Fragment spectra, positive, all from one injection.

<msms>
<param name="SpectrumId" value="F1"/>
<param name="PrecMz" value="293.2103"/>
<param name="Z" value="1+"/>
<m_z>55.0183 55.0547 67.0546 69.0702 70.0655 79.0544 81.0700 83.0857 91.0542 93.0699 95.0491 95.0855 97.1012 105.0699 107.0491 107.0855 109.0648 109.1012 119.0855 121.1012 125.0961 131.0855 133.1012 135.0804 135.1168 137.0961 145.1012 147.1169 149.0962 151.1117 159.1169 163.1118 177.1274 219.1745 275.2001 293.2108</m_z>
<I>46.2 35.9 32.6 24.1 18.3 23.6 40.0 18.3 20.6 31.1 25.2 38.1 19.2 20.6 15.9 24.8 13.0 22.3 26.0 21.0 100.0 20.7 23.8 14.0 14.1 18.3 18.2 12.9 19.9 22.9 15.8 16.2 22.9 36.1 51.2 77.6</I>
<assignment>"C3H3O+" "C4H7+" "C5H7+" "C5H9+" "" "C6H7+" "C6H9+" "C6H11+" "C7H7+" "C7H9+" "C6H7O+" "C7H11+" "C7H13+" "C8H9+" "C7H7O+" "C8H11+" "C7H9O+" "C8H13+" "C9H11+" "C9H13+" "C8H13O+" "C10H11+" "C10H13+" "C9H11O+" "C10H15+" "C9H13O+" "C11H13+" "C11H15+" "C10H13O+" "C10H15O+" "C12H15+" "C11H15O+" "C12H17O+" "" "C18H27O2+ (loss of H2O)" "C18H29O3+ (precursor)"</assignment>
</msms>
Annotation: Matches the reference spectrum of FA 18:3;O2: C18H30O4, ion [M+H-H2O]+. Class: fatty acid. Retention 366 s.

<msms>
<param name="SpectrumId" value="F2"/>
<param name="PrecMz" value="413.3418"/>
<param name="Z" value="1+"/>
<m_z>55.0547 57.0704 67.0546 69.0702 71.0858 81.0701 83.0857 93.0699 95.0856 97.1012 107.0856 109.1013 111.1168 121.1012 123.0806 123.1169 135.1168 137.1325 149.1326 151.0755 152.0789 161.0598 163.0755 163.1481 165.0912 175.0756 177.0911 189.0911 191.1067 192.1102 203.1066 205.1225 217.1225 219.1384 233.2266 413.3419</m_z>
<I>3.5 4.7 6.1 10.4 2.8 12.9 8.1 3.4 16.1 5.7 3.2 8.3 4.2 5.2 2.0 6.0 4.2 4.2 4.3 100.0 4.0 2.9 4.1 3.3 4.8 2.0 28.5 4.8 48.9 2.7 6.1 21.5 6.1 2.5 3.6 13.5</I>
<assignment>"" "C4H9+" "C5H7+" "C5H9+" "" "C6H9+" "C6H11+" "" "C7H11+" "C7H13+" "" "C8H13+" "C8H15+" "C9H13+" "" "C9H15+" "C10H15+" "C10H17+" "C11H17+" "C9H11O2+" "" "" "C10H11O2+" "" "C10H13O2+" "" "C11H13O2+" "C12H13O2+" "C12H15O2+" "" "C13H15O2+" "C13H17O2+" "C14H17O2+" "" "" "C28H45O2+ (precursor)"</assignment>
</msms>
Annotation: Ion formula C28H45O2+; adduct and structure open. Likely class: Prenol lipids. Estimated probability 0.99. Retention 431 s.

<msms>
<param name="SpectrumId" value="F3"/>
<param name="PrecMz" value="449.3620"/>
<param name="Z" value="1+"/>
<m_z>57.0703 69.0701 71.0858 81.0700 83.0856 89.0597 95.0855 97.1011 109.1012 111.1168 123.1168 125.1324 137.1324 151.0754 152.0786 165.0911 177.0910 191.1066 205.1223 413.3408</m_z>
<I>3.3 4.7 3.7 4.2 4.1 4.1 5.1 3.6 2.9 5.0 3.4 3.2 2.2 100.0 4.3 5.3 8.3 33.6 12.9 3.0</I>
<assignment>"" "C5H9+" "" "C6H9+" "C6H11+" "" "C7H11+" "" "" "C8H15+" "" "" "" "C9H11O2+" "" "C10H13O2+" "C11H13O2+" "C12H15O2+" "C13H17O2+" ""</assignment>
</msms>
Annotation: Likely formula C28H48O4 ([M+H]+, ion C28H49O4+). Likely class: Prenol lipids. Estimated probability 0.94. Retention 403 s.

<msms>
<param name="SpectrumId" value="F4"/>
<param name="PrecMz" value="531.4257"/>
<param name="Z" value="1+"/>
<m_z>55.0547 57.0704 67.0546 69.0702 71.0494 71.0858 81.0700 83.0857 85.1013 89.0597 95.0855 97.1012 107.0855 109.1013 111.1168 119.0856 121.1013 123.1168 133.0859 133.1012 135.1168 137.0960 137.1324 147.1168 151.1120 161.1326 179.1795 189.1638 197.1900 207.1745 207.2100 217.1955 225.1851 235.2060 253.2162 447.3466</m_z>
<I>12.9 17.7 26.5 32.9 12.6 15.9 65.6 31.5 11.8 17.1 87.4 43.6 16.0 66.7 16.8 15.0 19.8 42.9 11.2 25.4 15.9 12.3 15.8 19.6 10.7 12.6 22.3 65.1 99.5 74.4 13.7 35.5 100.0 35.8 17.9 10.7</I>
<assignment>"C4H7+" "C4H9+" "C5H7+" "C5H9+" "C4H7O+" "C5H11+" "C6H9+" "C6H11+" "C6H13+" "" "C7H11+" "C7H13+" "C8H11+" "C8H13+" "C8H15+" "C9H11+" "C9H13+" "C9H15+" "" "C10H13+" "C10H15+" "C9H13O+" "C10H17+" "C11H15+" "C10H15O+" "C12H17+" "C13H23+" "C14H21+" "C13H25O+" "C14H23O+" "C15H27+" "C16H25+" "C14H25O2+" "C16H27O+" "C16H29O2+" "C28H47O4+ (loss of C2H12O3)"</assignment>
</msms>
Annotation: Likely formula C30H58O7 ([M+H]+, ion C30H59O7+). Estimated probability 0.96. Retention 430 s.

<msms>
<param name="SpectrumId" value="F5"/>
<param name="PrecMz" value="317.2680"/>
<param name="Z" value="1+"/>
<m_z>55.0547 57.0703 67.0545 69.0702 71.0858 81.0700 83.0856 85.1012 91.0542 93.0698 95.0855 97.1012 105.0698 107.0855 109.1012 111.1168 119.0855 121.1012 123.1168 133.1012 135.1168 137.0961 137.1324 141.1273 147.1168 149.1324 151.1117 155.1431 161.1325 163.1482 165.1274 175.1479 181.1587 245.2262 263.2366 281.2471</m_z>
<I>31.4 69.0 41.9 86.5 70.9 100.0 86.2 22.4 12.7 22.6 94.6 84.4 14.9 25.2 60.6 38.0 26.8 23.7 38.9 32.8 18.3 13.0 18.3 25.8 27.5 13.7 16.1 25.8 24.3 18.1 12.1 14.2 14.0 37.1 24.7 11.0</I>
<assignment>"C4H7+" "C4H9+" "C5H7+" "C5H9+" "C5H11+" "C6H9+" "C6H11+" "" "" "" "C7H11+" "C7H13+" "" "" "C8H13+" "" "" "" "" "" "" "" "" "" "" "" "" "" "" "" "" "" "" "" "C18H31O+ (loss of 3 H2O)" ""</assignment>
</msms>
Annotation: [M+H]+ of C18H36O4. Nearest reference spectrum 9,10-Dihydroxystearic acid, CCCCCCCCC(O)C(O)CCCCCCCC(=O)O; the fit is partial, so an isomer is as likely. Shorthand FA 18:0;O2. The spectrum does not place double bonds or branches. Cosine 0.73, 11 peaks. Retention 354 s.

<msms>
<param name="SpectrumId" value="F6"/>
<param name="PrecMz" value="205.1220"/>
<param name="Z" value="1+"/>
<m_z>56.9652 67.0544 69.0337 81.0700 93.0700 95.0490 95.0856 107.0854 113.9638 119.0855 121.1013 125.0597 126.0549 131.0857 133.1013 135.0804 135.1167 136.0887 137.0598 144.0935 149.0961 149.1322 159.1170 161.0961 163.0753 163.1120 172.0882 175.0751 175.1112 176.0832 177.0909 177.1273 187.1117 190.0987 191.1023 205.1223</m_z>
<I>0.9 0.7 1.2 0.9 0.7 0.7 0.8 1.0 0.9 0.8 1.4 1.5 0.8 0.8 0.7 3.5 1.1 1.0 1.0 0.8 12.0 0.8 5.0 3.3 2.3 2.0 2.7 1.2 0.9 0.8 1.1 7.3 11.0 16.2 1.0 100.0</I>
<assignment>"" "C5H7+" "C4H5O+" "C6H9+" "C7H9+" "C6H7O+" "C7H11+" "C8H11+ (loss of C5H6O2)" "" "C9H11+ (loss of C4H6O2)" "C9H13+ (loss of C4H4O2)" "C7H9O2+ (loss of C6H8)" "" "C10H11+ (loss of C3H6O2)" "C10H13+ (loss of C3H4O2)" "C9H11O+ (loss of C4H6O)" "C10H15+ (loss of C3H2O2)" "" "C8H9O2+ (loss of C5H8)" "" "C10H13O+ (loss of C3H4O)" "C11H17+ (loss of C2O2)" "C12H15+ (loss of CH2O2)" "C11H13O+ (loss of C2H4O)" "C10H11O2+ (loss of C3H6)" "C11H15O+ (loss of C2H2O)" "C12H12O+•" "C11H11O2+ (loss of C2H6)" "C12H15O+ (loss of CH2O)" "" "C11H13O2+ (loss of C2H4)" "C12H17O+ (loss of CO)" "C13H15O+ (loss of H2O)" "C12H14O2+•" "" "C13H17O2+ (precursor)"</assignment>
</msms>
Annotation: Ion formula C13H17O2+; adduct and structure open. Estimated probability 1.00. Retention 378 s.

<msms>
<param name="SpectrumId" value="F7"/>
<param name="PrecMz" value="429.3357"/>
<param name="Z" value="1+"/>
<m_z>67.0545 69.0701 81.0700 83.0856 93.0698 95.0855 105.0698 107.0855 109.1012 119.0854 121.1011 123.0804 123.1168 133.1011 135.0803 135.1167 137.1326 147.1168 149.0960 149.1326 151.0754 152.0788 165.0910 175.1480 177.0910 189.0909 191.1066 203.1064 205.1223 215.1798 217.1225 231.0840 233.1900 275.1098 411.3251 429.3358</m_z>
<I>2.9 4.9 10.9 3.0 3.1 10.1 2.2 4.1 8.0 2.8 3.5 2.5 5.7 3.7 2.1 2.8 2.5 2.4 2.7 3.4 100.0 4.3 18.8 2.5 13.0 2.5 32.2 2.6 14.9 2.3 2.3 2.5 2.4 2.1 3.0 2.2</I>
<assignment>"" "C5H9+" "C6H9+" "" "" "C7H11+" "" "C8H11+" "C8H13+" "" "" "" "C9H15+" "" "" "" "" "" "" "" "C9H11O2+" "" "C10H13O2+" "" "C11H13O2+" "" "C12H15O2+" "" "C13H17O2+" "" "" "" "" "" "" "C28H45O3+ (precursor)"</assignment>
</msms>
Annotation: Ion formula C28H45O3+; adduct and structure open. Likely class: Prenol lipids. Estimated probability 0.99. Retention 356 s.
Candidates, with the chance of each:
- 13'-Carboxy-gamma-tocopherol, Cc1c(O)cc2c(c1C)OC(C)(CCCC(C)CCCC(C)CCCC(C)C(=O)O)CC2 as [M+H-H2O]+ (14%)
- CC(C)=CCCC(C)=CCCC(C)=CCCC(C)(O)CCc1cc(O)c(C)c(C)c1O as [M+H]+ (5%)
- CC(C)=CCCC(C)=CCCC(C)=CCCC(C)(O)CCc1c(C)c(O)cc(C)c1O as [M+H]+ (4%)
- none of these (77%)

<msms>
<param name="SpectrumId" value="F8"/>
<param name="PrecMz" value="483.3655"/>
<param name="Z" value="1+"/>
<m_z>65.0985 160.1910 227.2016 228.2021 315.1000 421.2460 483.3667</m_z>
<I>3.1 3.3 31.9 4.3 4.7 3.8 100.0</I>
<assignment>"" "" "C14H27O2+" "" "" "" "C26H52NaO6+ (precursor)"</assignment>
</msms>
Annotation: Likely formula C26H52O6 ([M+Na]+, ion C26H52NaO6+). Another ion of the same compound would help confirm this. Estimated probability 0.92. Retention 521 s.

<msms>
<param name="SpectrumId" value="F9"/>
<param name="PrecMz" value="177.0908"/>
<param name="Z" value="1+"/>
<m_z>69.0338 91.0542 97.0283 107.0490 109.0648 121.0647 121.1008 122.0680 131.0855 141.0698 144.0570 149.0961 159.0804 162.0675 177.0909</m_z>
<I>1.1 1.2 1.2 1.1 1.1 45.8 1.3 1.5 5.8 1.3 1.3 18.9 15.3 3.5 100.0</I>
<assignment>"" "" "" "" "" "C8H9O+ (loss of C3H4O)" "" "" "C10H11+ (loss of CH2O2)" "" "" "C10H13O+ (loss of CO)" "C11H11O+ (loss of H2O)" "" "C11H13O2+ (precursor)"</assignment>
</msms>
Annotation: Ion formula C11H13O2+; adduct and structure open. Estimated probability 0.99. Retention 406 s.

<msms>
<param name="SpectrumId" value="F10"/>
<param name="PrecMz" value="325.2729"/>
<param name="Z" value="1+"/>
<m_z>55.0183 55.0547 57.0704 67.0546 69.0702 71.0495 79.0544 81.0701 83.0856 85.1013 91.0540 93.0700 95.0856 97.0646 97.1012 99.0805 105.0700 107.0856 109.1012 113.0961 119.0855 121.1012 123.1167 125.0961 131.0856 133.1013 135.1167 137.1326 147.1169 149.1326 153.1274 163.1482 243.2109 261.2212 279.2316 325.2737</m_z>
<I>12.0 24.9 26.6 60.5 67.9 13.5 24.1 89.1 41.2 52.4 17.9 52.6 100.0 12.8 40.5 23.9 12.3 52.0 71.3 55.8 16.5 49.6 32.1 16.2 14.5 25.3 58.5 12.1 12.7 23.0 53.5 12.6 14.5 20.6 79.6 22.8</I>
<assignment>"C3H3O+" "C4H7+" "C4H9+" "C5H7+" "C5H9+" "C4H7O+" "C6H7+" "C6H9+" "C6H11+" "C6H13+" "C7H7+" "C7H9+" "C7H11+" "C6H9O+" "C7H13+" "C6H11O+" "C8H9+" "C8H11+" "C8H13+" "C7H13O+" "C9H11+" "C9H13+" "C9H15+" "C8H13O+" "C10H11+" "C10H13+" "C10H15+" "C10H17+" "C11H15+" "C11H17+" "C10H17O+" "C12H19+" "C18H27+ (loss of C2H10O3)" "C18H29O+ (loss of C2H8O2)" "C18H31O2+ (loss of C2H6O)" "C20H37O3+ (precursor)"</assignment>
</msms>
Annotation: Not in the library, but it fragments like FA 18:2;O offset by +28.0313 = +C2H4. Ion C20H37O3+, neutral C20H36O3. Reads as C2H4 more (chain two carbons longer, or two methyls). The scaffold is a hypothesis. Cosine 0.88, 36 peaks. Retention 378 s.

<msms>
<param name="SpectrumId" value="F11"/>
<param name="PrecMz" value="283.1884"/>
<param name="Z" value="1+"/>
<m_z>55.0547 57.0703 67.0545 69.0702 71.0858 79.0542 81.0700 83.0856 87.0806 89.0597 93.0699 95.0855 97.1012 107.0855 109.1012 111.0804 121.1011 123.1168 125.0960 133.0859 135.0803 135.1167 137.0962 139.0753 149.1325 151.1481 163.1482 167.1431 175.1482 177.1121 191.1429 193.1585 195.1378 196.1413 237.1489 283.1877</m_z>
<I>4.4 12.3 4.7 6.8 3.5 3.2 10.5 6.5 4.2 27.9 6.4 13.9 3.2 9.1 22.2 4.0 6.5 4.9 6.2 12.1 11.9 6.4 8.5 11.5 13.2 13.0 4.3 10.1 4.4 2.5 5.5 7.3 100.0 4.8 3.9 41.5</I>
<assignment>"C4H7+" "C4H9+" "C5H7+" "C5H9+" "" "" "C6H9+" "C6H11+" "C5H11O+" "" "C7H9+" "C7H11+" "" "C8H11+" "C8H13+" "" "C9H13+" "C9H15+" "C8H13O+" "" "C9H11O+" "C10H15+" "C9H13O+" "C8H11O2+" "C11H17+" "C11H19+" "C12H19+" "C11H19O+" "C13H19+" "" "C13H19O+ (loss of C3H8O3)" "C13H21O+ (loss of C3H6O3)" "C12H19O2+ (loss of C4H8O2)" "" "" "C16H27O4+ (precursor)"</assignment>
</msms>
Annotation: Likely formula C16H26O4 ([M+H]+, ion C16H27O4+). Estimated probability 0.93. Retention 352 s.

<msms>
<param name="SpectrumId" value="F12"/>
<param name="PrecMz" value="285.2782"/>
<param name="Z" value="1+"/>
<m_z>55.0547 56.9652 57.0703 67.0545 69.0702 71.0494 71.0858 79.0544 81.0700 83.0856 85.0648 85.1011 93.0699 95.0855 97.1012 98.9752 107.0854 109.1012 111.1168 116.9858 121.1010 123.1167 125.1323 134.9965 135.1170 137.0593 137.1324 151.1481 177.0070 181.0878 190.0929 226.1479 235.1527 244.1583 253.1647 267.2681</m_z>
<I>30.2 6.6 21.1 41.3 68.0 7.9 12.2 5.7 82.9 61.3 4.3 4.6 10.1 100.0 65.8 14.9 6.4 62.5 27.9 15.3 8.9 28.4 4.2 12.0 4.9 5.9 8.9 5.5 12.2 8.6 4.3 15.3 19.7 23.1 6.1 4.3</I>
<assignment>"C4H7+" "" "C4H9+" "C5H7+" "C5H9+" "C4H7O+" "C5H11+" "C6H7+" "C6H9+" "C6H11+" "C5H9O+" "C6H13+" "C7H9+" "C7H11+" "C7H13+" "" "C8H11+" "C8H13+" "C8H15+" "" "C9H13+" "C9H15+" "C9H17+" "" "C10H15+" "" "C10H17+" "C11H19+" "" "" "" "" "" "" "" "C18H35O+ (loss of H2O)"</assignment>
</msms>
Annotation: Ion formula C18H37O2+; adduct and structure open. Estimated probability 1.00. Retention 399 s.

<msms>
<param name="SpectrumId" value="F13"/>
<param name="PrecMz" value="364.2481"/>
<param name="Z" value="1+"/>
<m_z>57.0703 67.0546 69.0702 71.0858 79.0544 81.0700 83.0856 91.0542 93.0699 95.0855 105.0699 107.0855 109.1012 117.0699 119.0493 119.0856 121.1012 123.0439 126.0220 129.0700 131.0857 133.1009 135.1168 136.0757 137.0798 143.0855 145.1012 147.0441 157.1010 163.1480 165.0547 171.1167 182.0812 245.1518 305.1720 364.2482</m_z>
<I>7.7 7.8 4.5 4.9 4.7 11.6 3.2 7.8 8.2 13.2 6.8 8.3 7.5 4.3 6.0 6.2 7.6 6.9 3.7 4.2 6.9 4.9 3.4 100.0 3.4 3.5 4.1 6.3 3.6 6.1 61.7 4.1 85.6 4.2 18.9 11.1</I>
<assignment>"C4H9+" "C5H7+" "" "C5H11+" "" "C6H9+" "C6H11+" "C7H7+" "" "C7H11+" "" "" "C8H13+" "" "C8H7O+" "" "" "C7H7O2+" "" "" "" "" "" "C8H10NO+" "" "" "" "C9H7O2+" "" "" "C9H9O3+" "" "C9H12NO3+" "" "" "C21H34NO4+ (precursor)"</assignment>
</msms>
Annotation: [M+H]+ of C21H33NO4. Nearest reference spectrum N-Dodecanoyl-L-Tyrosine, CCCCCCCCCCCC(=O)NC(Cc1ccc(O)cc1)C(=O)O; the fit is partial, so an isomer is as likely. Chain isomers are possible. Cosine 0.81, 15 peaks. Retention 359 s.

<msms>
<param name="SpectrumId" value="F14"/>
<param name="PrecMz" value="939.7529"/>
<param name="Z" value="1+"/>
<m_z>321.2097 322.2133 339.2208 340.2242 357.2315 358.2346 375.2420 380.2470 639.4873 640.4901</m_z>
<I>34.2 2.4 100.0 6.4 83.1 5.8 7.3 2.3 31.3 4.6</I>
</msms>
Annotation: Not annotated. Retention 412 s.

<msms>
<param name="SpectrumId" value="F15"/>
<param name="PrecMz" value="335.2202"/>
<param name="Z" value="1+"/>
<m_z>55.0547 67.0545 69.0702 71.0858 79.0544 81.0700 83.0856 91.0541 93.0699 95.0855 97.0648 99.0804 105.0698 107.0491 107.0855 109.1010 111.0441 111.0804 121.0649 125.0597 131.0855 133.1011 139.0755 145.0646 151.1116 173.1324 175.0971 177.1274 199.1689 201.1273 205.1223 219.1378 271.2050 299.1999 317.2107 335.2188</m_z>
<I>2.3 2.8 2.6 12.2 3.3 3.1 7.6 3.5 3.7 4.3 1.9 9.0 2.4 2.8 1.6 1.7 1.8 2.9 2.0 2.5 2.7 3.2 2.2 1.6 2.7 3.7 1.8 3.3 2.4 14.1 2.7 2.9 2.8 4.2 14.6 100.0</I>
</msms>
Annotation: Not annotated. Retention 353 s.

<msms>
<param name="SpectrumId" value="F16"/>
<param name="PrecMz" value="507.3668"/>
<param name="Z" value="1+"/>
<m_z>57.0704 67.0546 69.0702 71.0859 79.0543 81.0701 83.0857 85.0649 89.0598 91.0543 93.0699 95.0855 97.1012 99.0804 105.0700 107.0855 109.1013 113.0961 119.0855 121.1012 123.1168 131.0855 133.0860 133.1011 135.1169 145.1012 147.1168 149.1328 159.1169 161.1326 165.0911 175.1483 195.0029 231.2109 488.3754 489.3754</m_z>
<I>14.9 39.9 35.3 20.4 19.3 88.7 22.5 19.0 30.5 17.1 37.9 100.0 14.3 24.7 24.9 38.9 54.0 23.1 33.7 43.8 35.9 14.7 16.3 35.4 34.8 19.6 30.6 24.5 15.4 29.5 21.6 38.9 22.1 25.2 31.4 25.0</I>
<assignment>"C4H9+" "C5H7+" "C5H9+" "C5H11+" "C6H7+" "C6H9+" "C6H11+" "C5H9O+" "" "C7H7+" "C7H9+" "C7H11+" "C7H13+" "C6H11O+" "C8H9+" "C8H11+" "C8H13+" "C7H13O+" "C9H11+" "C9H13+" "C9H15+" "C10H11+" "" "C10H13+" "C10H15+" "C11H13+" "C11H15+" "C11H17+" "C12H15+" "C12H17+" "C10H13O2+" "C13H19+" "" "C17H27+" "" ""</assignment>
</msms>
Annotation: Likely formula C30H50O6 ([M+H]+, ion C30H51O6+). Estimated probability 0.70. Retention 361 s.
Candidates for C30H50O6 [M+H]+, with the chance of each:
- CCC=CC(C)C1OC(=O)C=CC=CCC(O)CC(O)C=CC(C)C(O)C(C)CCCCC(O)C1C (7%)
- Levantilide B, CCC(=O)CCCC1OC(=O)C=CC=CCC(O)CC(O)C(C)C(O)C(C)CC(C)=CC(C)CC1C (7%)
- none of these (86%)

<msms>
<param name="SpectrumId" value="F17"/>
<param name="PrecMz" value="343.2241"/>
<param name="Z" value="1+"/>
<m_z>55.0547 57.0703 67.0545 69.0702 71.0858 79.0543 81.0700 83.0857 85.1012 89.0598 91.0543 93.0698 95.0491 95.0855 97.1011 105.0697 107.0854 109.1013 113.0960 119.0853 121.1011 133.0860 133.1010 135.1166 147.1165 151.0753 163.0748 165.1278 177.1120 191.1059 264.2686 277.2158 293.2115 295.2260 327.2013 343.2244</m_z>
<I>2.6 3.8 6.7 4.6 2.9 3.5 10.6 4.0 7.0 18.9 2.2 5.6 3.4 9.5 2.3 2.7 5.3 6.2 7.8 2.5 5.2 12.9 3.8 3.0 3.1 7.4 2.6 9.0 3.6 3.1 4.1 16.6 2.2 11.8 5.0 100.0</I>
<assignment>"C4H7+" "C4H9+" "C5H7+" "C5H9+" "C5H11+" "C6H7+" "C6H9+" "C6H11+" "C6H13+" "" "C7H7+" "C7H9+" "C6H7O+" "C7H11+" "C7H13+" "C8H9+" "C8H11+" "C8H13+" "C7H13O+" "C9H11+" "C9H13+" "" "C10H13+" "C10H15+" "C11H15+" "C9H11O2+" "C10H11O2+" "C11H17O+" "" "C12H15O2+" "" "C18H29O2+ (loss of C2H3NaO)" "C18H29O3+ (loss of C2H3Na)" "C18H31O3+ (loss of C2HNa)" "" "C20H32NaO3+ (precursor)"</assignment>
</msms>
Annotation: Likely formula C20H32O3 ([M+Na]+, ion C20H32NaO3+). Estimated probability 0.99. Retention 403 s.

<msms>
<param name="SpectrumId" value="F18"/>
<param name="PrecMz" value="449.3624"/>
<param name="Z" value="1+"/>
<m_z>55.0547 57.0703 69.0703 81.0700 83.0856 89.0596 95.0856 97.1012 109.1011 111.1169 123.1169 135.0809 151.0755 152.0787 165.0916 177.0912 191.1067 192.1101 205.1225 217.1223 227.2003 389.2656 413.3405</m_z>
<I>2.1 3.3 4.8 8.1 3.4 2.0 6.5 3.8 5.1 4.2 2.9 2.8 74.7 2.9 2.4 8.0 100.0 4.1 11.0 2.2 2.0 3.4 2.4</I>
<assignment>"" "" "C5H9+" "C6H9+" "" "" "C7H11+" "" "C8H13+" "C8H15+" "" "" "C9H11O2+" "" "" "C11H13O2+" "C12H15O2+" "" "C13H17O2+" "" "" "" ""</assignment>
</msms>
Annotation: Best ion formula, uncertain: C28H49O4+. Estimated probability 0.69. Retention 434 s.

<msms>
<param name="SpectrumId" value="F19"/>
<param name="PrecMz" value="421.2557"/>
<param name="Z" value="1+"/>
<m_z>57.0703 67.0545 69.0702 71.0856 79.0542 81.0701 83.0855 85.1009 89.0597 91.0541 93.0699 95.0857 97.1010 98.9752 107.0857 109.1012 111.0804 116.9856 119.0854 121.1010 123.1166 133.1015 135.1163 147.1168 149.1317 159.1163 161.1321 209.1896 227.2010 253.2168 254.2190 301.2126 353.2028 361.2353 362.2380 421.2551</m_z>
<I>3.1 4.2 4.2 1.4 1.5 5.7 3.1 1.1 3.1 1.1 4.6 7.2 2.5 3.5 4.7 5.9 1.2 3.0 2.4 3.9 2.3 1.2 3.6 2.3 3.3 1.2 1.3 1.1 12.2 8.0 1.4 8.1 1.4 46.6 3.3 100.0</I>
<assignment>"C4H9+" "C5H7+" "C5H9+" "" "" "C6H9+" "C6H11+" "" "" "" "C7H9+" "C7H11+" "C7H13+" "" "C8H11+" "C8H13+" "" "" "C9H11+" "C9H13+" "C9H15+" "" "C10H15+" "C11H15+" "C11H17+" "" "" "" "C14H27O2+" "C16H29O2+" "" "C18H30NaO2+" "" "C20H34NaO4+ (loss of C2H4O2)" "" "C22H38NaO6+ (precursor)"</assignment>
</msms>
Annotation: Likely formula C22H38O6 ([M+Na]+, ion C22H38NaO6+). Estimated probability 0.97. Retention 426 s.

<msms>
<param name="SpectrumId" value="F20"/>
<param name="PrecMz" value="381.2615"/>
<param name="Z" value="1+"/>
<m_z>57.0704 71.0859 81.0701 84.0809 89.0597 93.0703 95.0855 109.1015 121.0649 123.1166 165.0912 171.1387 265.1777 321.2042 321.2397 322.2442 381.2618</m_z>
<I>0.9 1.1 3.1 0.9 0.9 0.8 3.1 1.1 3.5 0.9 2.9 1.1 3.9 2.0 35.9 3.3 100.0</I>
<assignment>"" "" "C6H9+" "" "" "" "C7H11+" "" "C8H9O+" "" "C10H13O2+" "" "C14H26NaO3+" "C17H30NaO4+ (loss of C3H8O)" "C18H34NaO3+ (loss of C2H4O2)" "" "C20H38NaO5+ (precursor)"</assignment>
</msms>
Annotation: Likely formula C20H38O5 ([M+Na]+, ion C20H38NaO5+). Likely class: Fatty Acyls. Estimated probability 0.95. Retention 444 s.

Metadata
Species: Homo sapiens
Mass spectrometer: Q Exactive
Study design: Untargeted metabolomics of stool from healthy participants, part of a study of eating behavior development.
Extract: ethanol-water (9:1)
Material: stool
Clinical group: healthy
Method: C18 RP-UHPLC, Q Exactive, positive mode
Title: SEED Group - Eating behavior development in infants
